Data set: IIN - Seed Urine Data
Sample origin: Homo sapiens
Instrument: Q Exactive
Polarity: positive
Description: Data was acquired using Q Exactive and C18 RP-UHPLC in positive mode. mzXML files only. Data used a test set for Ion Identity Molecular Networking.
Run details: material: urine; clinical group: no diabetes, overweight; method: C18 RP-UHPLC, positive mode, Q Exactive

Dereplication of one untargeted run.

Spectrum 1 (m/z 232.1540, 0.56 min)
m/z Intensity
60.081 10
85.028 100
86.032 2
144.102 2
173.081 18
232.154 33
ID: CAR 4:0, C11H22NO4, [M]+ (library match). The spectrum gives chain length, not branching or attachment site. Belongs to acylcarnitine.
Fragment ions: m/z 60.081 C3H10N+ | m/z 85.028 C4H5O2+ | m/z 144.102 C7H14NO2+ (loss of C4H8O2) | m/z 173.081 C8H13O4+ (loss of C3H9N) | m/z 232.154 C11H22NO4+ (precursor)

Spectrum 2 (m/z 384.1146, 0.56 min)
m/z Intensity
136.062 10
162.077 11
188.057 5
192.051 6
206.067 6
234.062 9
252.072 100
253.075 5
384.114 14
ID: [M+H]+, C14H17N5O8, O=C(O)CC(Nc1ncnc2c1ncn2C1OC(CO)C(O)C1O)C(=O)O, S-N6-succinyladenosine [level 2]. Compound class: Purine nucleosides.
Fragment ions: m/z 136.062 C5H6N5+ protonated adenine | m/z 162.077 C7H8N5+ | m/z 188.057 C8H6N5O+ | m/z 192.051 C7H6N5O2+ | m/z 206.067 C8H8N5O2+ | m/z 234.062 C9H8N5O3+ | m/z 252.072 C9H10N5O4+ from *n1cnc2c(NC(CC(=O)O)C(=O)O)ncnc21 | m/z 384.114 C14H18N5O8+ (precursor)

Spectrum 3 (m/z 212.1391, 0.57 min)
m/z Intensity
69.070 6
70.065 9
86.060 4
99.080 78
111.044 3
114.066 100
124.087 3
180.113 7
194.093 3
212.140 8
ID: Ion formula C10H18N3O2+; adduct and structure open.
Fragment ions: m/z 69.070 C5H9+ | m/z 70.065 C4H8N+ | m/z 86.060 C4H8NO+ | m/z 99.080 C6H11O+ | m/z 114.066 C4H8N3O+ (loss of C6H10O) | m/z 180.113 C9H14N3O+ (loss of CH4O) | m/z 212.140 C10H18N3O2+ (precursor)

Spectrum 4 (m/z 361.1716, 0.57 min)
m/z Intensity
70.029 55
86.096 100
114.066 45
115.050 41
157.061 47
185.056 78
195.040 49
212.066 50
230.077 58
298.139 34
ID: Likely formula C14H24N4O7 ([M+H]+, ion C14H25N4O7+).
Fragment ions: m/z 70.029 C3H4NO+ | m/z 86.096 C5H12N+ | m/z 114.066 C4H8N3O+ | m/z 115.050 C4H7N2O2+ | m/z 157.061 C6H9N2O3+ | m/z 185.056 C7H9N2O4+ | m/z 195.040 C8H7N2O4+ | m/z 212.066 C8H10N3O4+ | m/z 230.077 C8H12N3O5+ | m/z 298.139 C13H20N3O5+ (loss of CH5NO2)

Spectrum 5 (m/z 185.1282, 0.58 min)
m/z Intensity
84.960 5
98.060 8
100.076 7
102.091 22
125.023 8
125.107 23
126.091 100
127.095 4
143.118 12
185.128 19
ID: Likely formula C9H16N2O2 ([M+H]+, ion C9H17N2O2+).
Fragment ions: m/z 98.060 C5H8NO+ (loss of C4H9NO) | m/z 100.076 C5H10NO+ (loss of C4H7NO) | m/z 102.091 C5H12NO+ (loss of C4H5NO) | m/z 125.107 C7H13N2+ (loss of C2H4O2) | m/z 126.091 C7H12NO+ (loss of C2H5NO) | m/z 143.118 C7H15N2O+ (loss of C2H2O) | m/z 185.128 C9H17N2O2+ (precursor)
Structure candidates for C9H16N2O2 [M+H]+, most likely first: 0.29 N-[3-(2-oxopyrrolidin-1-yl)propyl]acetamide, CC(=O)NCCCN1CCCC1=O | 0.71 something else
